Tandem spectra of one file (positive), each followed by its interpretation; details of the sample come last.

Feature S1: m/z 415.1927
70.0650:15[C4H8N+] 129.1021:6[C6H13N2O+] 147.0763:16[C5H11N2O3+] 227.1022:5[C10H15N2O4+] 244.1288:100[C10H18N3O4+]
Identity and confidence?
Likely formula C16H26N6O7 ([M+H]+, ion C16H27N6O7+). Likely class: Polypeptides. RT = 2.7 min.
Possible structures for C16H26N6O7 [M+H]+ (probability): NCC(=O)NC(CC(N)=O)C(=O)N1CCCC1C(=O)NC(CCC(N)=O)C(=O)O (in silico) 0.11 | NC(=O)CCC(NC(=O)C1CCCN1C(=O)CNC(=O)C(N)CC(N)=O)C(=O)O (in silico) 0.06 | not listed 0.83

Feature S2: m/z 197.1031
60.0558:10 70.0652:27[C4H8N+] 85.0760:4[C4H9N2+] 94.0651:5[C6H8N+] 96.0443:7[C5H6NO+] 110.0713:5[C5H8N3+ (loss of C3H5NO2)] 112.0869:10[C5H10N3+ (loss of C3H3NO2)] 113.0709:7[C5H9N2O+ (loss of C3H4N2O)] 113.0946:4 114.0549:13[C5H8NO2+ (loss of C3H5N3)] 127.0865:12[C6H11N2O+ (loss of C2H2N2O)] 127.0975:5[C5H11N4+ (loss of C3H2O2)] 136.0869:6[C7H10N3+ (loss of CH3NO2)] 138.0549:51[C7H8NO2+ (loss of CH5N3)] 138.0661:78[C6H8N3O+ (loss of C2H5NO)] 155.0812:11[C7H11N2O2+ (loss of CH2N2)] 155.0928:4[C6H11N4O+ (loss of C2H2O)] 169.1081:6[C7H13N4O+ (loss of CO)] 180.0766:22[C8H10N3O2+ (loss of NH3)] 197.1032:100[C8H13N4O2+ (precursor)]
Identity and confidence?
Tentative composition C8H13N4O2+. RT = 2.7 min

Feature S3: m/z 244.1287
70.0651:27[C4H8N+] 83.0601:8[C4H7N2+] 84.0443:10[C4H6NO+] 116.0705:41[C5H10NO2+] 130.0497:6[C5H8NO3+] 147.0762:18[C5H11N2O3+ (loss of C5H7NO)] 181.0966:8[C9H13N2O2+ (loss of CH5NO2)] 209.0919:9[C10H13N2O3+ (loss of H2O + NH3)] 216.1451:5 226.1182:100[C10H16N3O3+ (loss of H2O)] 227.1020:84[C10H15N2O4+ (loss of NH3)] 244.1278:19[C10H18N3O4+ (precursor)]
Annotation?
Composition C10H18N3O4+; not identified further. RT = 2.7 min

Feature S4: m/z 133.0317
58.9952:6[C2H3S+ (loss of C3H6O2)] 61.0108:67[C2H5S+ (loss of C3H4O2)] 74.9898:5[C2H3OS+ (loss of C3H6O)] 75.0263:5[C3H7S+ (loss of C2H2O2)] 85.0106:5[C4H5S+ (loss of CH4O2)] 85.0283:16[C4H5O2+ (loss of CH4S)] 87.0262:100[C4H7S+ (loss of CH2O2)] 88.0215:8 105.0004:6[C3H5O2S+ (loss of C2H4)] 105.0366:6[C4H9OS+ (loss of CO)] 105.0697:5 131.0108:8 133.0317:63[C5H9O2S+ (precursor)]
Best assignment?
Likely formula C5H8O2S ([M+H]+, ion C5H9O2S+). Likely class: Lactones. RT = 2.7 min.
Possible structures for C5H8O2S [M+H]+ (probability): 3-methylsulfanyloxolan-2-one, CSC1CCOC1=O 0.42 | not listed 0.58

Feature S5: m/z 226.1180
83.0602:23[C4H7N2+] 116.0704:4[C5H10NO2+] 129.0657:10[C5H9N2O2+ (loss of C5H7NO)] 180.1129:2[C9H14N3O+ (loss of CH2O2)] 226.1181:100[C10H16N3O3+ (precursor)]
Annotation?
Composition C10H16N3O3+; not identified further. RT = 2.7 min

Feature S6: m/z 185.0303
71.0239:18[C2H3N2O+] 114.0296:17[C3H4N3O2+ (loss of C2HNO2)] 141.0406:7[C4H5N4O2+ (loss of CO2)] 142.0246:100[C4H4N3O3+ (loss of HNCO)] 185.0300:12[C5H5N4O4+ (precursor)]
What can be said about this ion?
Likely formula C5H4N4O4 ([M+H]+, ion C5H5N4O4+). RT = 2.8 min.
Possible structures for C5H4N4O4 [M+H]+ (probability): 5-Hydroxyisourate, O=C1N=C(O)C2(O)NC(O)=NC2=N1 0.36 | 1,3,6,8-Tetraazaspiro[4.4]nonane-2,4,7,9-tetrone, O=C1NC(=O)C2(N1)NC(=O)NC2=O 0.22 | 4-hydroxy-3,9-dihydropurine-2,6,8-trione, O=C1N=C2C(=O)NC(=O)NC2(O)N1 0.10 | O=C1NC(=O)C23NC(=O)NC2(N1)O3 0.07 | 8,8-dihydroxy-3H-purine-2,6-dione, O=c1[nH]c(=O)c2c([nH]1)=NC(O)(O)N=2 0.07 | not listed 0.18

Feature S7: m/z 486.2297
70.0649:7[C4H8N+] 132.0766:13[C4H10N3O2+] 147.0762:10[C5H11N2O3+] 226.0818:7[C9H12N3O4+] 243.1084:9[C9H15N4O4+] 244.1286:100[C10H18N3O4+]
What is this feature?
Likely formula C19H31N7O8 ([M+H]+, ion C19H32N7O8+). RT = 2.8 min.
Possible structures for C19H31N7O8 [M+H]+ (probability): NC(=O)CCC(NC(=O)C1CCCN1C(=O)C(CCC(N)=O)NC(=O)C(N)CC(N)=O)C(=O)O (in silico) 0.18 | not listed 0.82

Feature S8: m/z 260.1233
70.0651:11[C4H8N+] 99.0551:10[C4H7N2O+] 116.0705:100[C5H10NO2+] 117.0656:12[C4H9N2O2+] 119.1028:5 139.0630:5 145.0605:20[C5H9N2O3+] 242.1129:9[C10H16N3O4+ (loss of H2O)]
Best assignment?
Likely formula C10H17N3O5 ([M+H]+, ion C10H18N3O5+). RT = 2.8 min.
Possible structures for C10H17N3O5 [M+H]+ (probability): Ser-Gly-Pro, NC(CO)C(=O)NCC(=O)N1CCCC1C(=O)O 0.43 | Gly-Ser-Pro, NCC(=O)NC(CO)C(=O)N1CCCC1C(=O)O 0.25 | not listed 0.32

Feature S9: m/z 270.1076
70.0651:33[C4H8N+] 116.0705:32[C5H10NO2+] 127.0499:12[C5H7N2O2+] 155.0447:5[C6H7N2O3+] 196.0602:100[C9H10NO4+ (loss of C2H6N2O)] 207.0764:6[C10H11N2O3+ (loss of CH5NO2)] 224.1028:15[C10H14N3O3+ (loss of CH2O2)] 225.0864:5[C10H13N2O4+ (loss of CH3NO)] 253.0812:12[C11H13N2O5+ (loss of NH3)] 270.1076:9[C11H16N3O5+ (precursor)]
Which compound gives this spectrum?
Composition C11H16N3O5+; not identified further. Likely class: Carboxylic acids and derivatives. RT = 2.8 min

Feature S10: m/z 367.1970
84.0807:21[C5H10N+] 129.1021:40[C6H13N2O+] 130.0861:41[C6H12NO2+] 136.0755:25[C8H10NO+] 147.1126:100[C6H15N2O2+] 193.0970:76[C10H13N2O2+] 221.0916:11[C11H13N2O3+] 310.1753:10[C15H24N3O4+ (loss of C2H3NO)] 332.1594:9[C17H22N3O4+ (loss of H2O + NH3)] 367.1970:100[C17H27N4O5+ (precursor)]
What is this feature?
Likely formula C17H26N4O5 ([M+H]+, ion C17H27N4O5+). RT = 2.8 min.
Possible structures for C17H26N4O5 [M+H]+ (probability): Gly-Tyr-Lys, NCCCCC(NC(=O)C(Cc1ccc(O)cc1)NC(=O)CN)C(=O)O 0.48 | tyrosylglycyllysine, NCCCCC(NC(=O)CNC(=O)C(N)Cc1ccc(O)cc1)C(=O)O 0.05 | not listed 0.47

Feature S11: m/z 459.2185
70.0651:14[C4H8N+] 147.0761:11[C5H11N2O3+] 198.0869:6[C8H12N3O3+] 227.1024:5[C10H15N2O4+] 244.1288:100[C10H18N3O4+] 441.2079:11[C18H29N6O7+ (loss of H2O)]
Best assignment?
Likely formula C18H30N6O8 ([M+H]+, ion C18H31N6O8+). RT = 2.9 min.
Possible structures for C18H30N6O8 [M+H]+ (probability): NC(=O)CCC(N)C(=O)NC(CO)C(=O)N1CCCC1C(=O)NC(CCC(N)=O)C(=O)O (in silico) 0.14 | not listed 0.86

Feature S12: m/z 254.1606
70.0649:2[C4H8N+] 140.0815:3[C6H10N3O+] 151.1233:2[C9H15N2+] 157.1083:4[C6H13N4O+ (loss of C5H7NO)] 193.1441:3[C10H17N4+ (loss of CH3NO2)] 194.1286:14[C10H16N3O+ (loss of CH4N2O)] 195.1126:32[C10H15N2O2+ (loss of CH5N3)] 212.1387:1[C10H18N3O2+ (loss of CH2N2)] 237.1340:7[C11H17N4O2+ (loss of NH3)] 254.1607:100[C11H20N5O2+ (precursor)]
Which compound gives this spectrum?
Composition C11H20N5O2+; not identified further. RT = 2.9 min

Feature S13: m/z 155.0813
95.0603:20[C5H7N2+ (loss of C2H4O2)] 113.9634:9 131.9739:6 137.0708:100[C7H9N2O+ (loss of H2O)] 155.0813:96[C7H11N2O2+ (precursor)]
What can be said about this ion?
Likely formula C7H10N2O2 ([M+H]+, ion C7H11N2O2+). RT = 3.0 min

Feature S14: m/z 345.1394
84.0442:16[C4H6NO+] 101.0707:13[C4H9N2O+] 102.0548:27[C4H8NO2+] 126.0548:5[C6H8NO2+] 130.0497:48[C5H8NO3+] 147.0763:100[C5H11N2O3+] 171.0761:13[C7H11N2O3+] 181.0603:11[C8H9N2O3+] 198.0870:9[C8H12N3O3+] 199.0711:20[C8H11N2O4+] 216.0973:10[C8H14N3O4+] 234.1083:10[C8H16N3O5+] 309.1177:9 310.1041:5[C13H16N3O6+ (loss of H2O + NH3)] 327.1288:6[C13H19N4O6+ (loss of H2O)] 345.1390:4[C13H21N4O7+ (precursor)]
Identity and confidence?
Likely formula C13H20N4O7 ([M+H]+, ion C13H21N4O7+). Likely class: Polypeptides. RT = 3.0 min.
Possible structures (probability): Glu-Ser-Gln, NC(=O)CCC(NC(=O)C(CO)NC(=O)C(N)CCC(=O)O)C(=O)O as [M+H-H2O]+ 0.17 | NC(=O)CCC(NC(=O)C(CO)NC(=O)C1CCC(=O)N1)C(=O)O as [M+H]+ (in silico) 0.12 | not listed 0.71

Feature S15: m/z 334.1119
60.0446:14[C2H6NO+] 81.0332:6[C5H5O+] 106.0648:6[C7H8N+] 126.0547:9[C6H8NO2+] 134.0606:6[C8H8NO+] 136.0396:7[C7H6NO2+] 138.0550:11[C7H8NO2+] 145.0500:8[C6H9O4+] 146.0441:6[C5H8NO4+] 150.0547:24[C8H8NO2+] 151.0387:19[C8H7O3+] 152.0703:10[C8H10NO2+] 168.0650:11[C8H10NO3+] 178.0497:45[C9H8NO3+] 179.0337:75[C9H7O4+] 182.0444:67[C8H8NO4+] 196.0604:77[C9H10NO4+] 197.0443:14[C9H9O5+] 210.0758:9[C10H12NO4+] 214.0701:22[C9H12NO5+] 220.0591:9 228.0848:5 238.0712:22[C11H12NO5+ (loss of C2H8O4)] 256.0804:27[C11H14NO6+ (loss of C2H6O3)] 274.0923:24[C11H16NO7+ (loss of C2H4O2)] 298.0923:18[C13H16NO7+ (loss of 2 H2O)] 316.1028:47[C13H18NO8+ (loss of H2O)] 334.1125:100[C13H20NO9+ (precursor)]
What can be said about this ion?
Composition C13H20NO9+; not identified further. RT = 3.2 min

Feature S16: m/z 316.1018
60.0446:12[C2H6NO+] 134.0599:5[C8H8NO+] 135.0439:4[C8H7O2+] 150.0549:12[C8H8NO2+] 151.0388:24[C8H7O3+] 178.0498:18[C9H8NO3+] 179.0337:100[C9H7O4+] 182.0447:24[C8H8NO4+] 196.0601:28[C9H10NO4+] 197.0444:10[C9H9O5+] 238.0709:12[C11H12NO5+ (loss of C2H6O3)] 239.0545:4[C11H11O6+ (loss of C2H7NO2)] 256.0814:5[C11H14NO6+ (loss of C2H4O2)] 257.0652:5[C11H13O7+ (loss of C2H5NO)] 298.0905:5 316.1021:30[C13H18NO8+ (precursor)]
Best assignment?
Composition C13H18NO8+; not identified further. May be an in-source fragment of S15. RT = 3.2 min

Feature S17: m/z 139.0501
68.9972:10[C3HO2+ (loss of C3H6N2)] 111.0074:8 115.9700:10 121.0286:16 121.0395:100[C6H5N2O+ (loss of H2O)] 139.0502:8[C6H7N2O2+ (precursor)]
What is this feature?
Likely formula C6H6N2O2 ([M+H]+, ion C6H7N2O2+). RT = 3.4 min.
Possible structures for C6H6N2O2 [M+H]+ (probability): 2-aminonicotinic acid, Nc1ncccc1C(=O)O 0.27 | Urocanic acid, O=C(O)C=Cc1cnc[nH]1 0.11 | 2-methanimidoyl-1H-pyrrole-3-carboxylic acid, N=Cc1[nH]ccc1C(=O)O 0.04 | 1H-diazepine-5-carboxylic acid, O=C(O)C1=CC=NNC=C1 0.03 | not listed 0.55

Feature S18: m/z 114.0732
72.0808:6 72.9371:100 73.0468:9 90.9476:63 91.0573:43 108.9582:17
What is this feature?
Unassigned. RT = 3.5 min

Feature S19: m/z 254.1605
70.0652:2[C4H8N+] 140.0816:3[C6H10N3O+] 151.1227:1[C9H15N2+] 157.1084:3[C6H13N4O+ (loss of C5H7NO)] 167.1180:2[C9H15N2O+ (loss of C2H5N3O)] 193.1441:3[C10H17N4+ (loss of CH3NO2)] 194.1284:12[C10H16N3O+ (loss of CH4N2O)] 195.1126:33[C10H15N2O2+ (loss of CH5N3)] 237.1342:6[C11H17N4O2+ (loss of NH3)] 254.1606:100[C11H20N5O2+ (precursor)]
What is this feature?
Composition C11H20N5O2+; not identified further. RT = 3.6 min

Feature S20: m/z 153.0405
110.0348:18[C4H4N3O+ (loss of HNCO)] 128.0453:6 153.0405:100[C5H5N4O2+ (precursor)]
Best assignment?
Likely formula C5H4N4O2 ([M+H]+, ion C5H5N4O2+). RT = 3.7 min

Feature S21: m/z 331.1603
60.0446:6[C2H6NO+] 70.0652:12[C4H8N+] 105.0658:11[C3H9N2O2+] 116.0705:100[C5H10NO2+] 126.0548:6[C6H8NO2+] 170.0921:16[C7H12N3O2+] 171.0762:19[C7H11N2O3+] 181.0607:4[C8H9N2O3+] 188.1030:14[C7H14N3O3+] 198.0872:41[C8H12N3O3+] 199.0706:14[C8H11N2O4+] 203.1023:7[C8H15N2O4+] 216.0976:38[C8H14N3O4+] 295.1400:4[C13H19N4O4+ (loss of 2 H2O)] 296.1239:5[C13H18N3O5+ (loss of H2O + NH3)] 313.1502:34[C13H21N4O5+ (loss of H2O)] 314.1339:5[C13H20N3O6+ (loss of NH3)] 331.1613:4[C13H23N4O6+ (precursor)]
Which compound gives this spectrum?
Likely formula C13H22N4O6 ([M+H]+, ion C13H23N4O6+). RT = 3.9 min.
Possible structures for C13H22N4O6 [M+H]+ (probability): Ser-Gln-Pro, NC(=O)CCC(NC(=O)C(N)CO)C(=O)N1CCCC1C(=O)O 0.46 | not listed 0.54

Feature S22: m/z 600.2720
70.0649:7[C4H8N+] 87.0553:9[C3H7N2O+] 115.0502:6[C4H7N2O2+] 147.0762:14[C5H11N2O3+] 229.0929:11[C8H13N4O4+] 243.1083:6[C9H15N4O4+] 244.1288:100[C10H18N3O4+] 246.1196:15[C8H16N5O4+] 340.1238:6 357.1514:12[C13H21N6O6+] 600.2739:8[C23H38N9O10+ (precursor)]
Identity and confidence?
Likely formula C23H37N9O10 ([M+H]+, ion C23H38N9O10+). RT = 4.0 min

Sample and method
Organism: Homo sapiens
Preparation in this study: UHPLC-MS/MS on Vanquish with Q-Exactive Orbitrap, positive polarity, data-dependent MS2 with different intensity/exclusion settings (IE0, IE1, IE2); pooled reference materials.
Sample: method: LC-MS/MS positive, data-dependent MS2 setting IE0; material: saliva
Dataset: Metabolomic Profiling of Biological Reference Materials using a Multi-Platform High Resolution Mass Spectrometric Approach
Keywords: Metabolomics, Biofluid
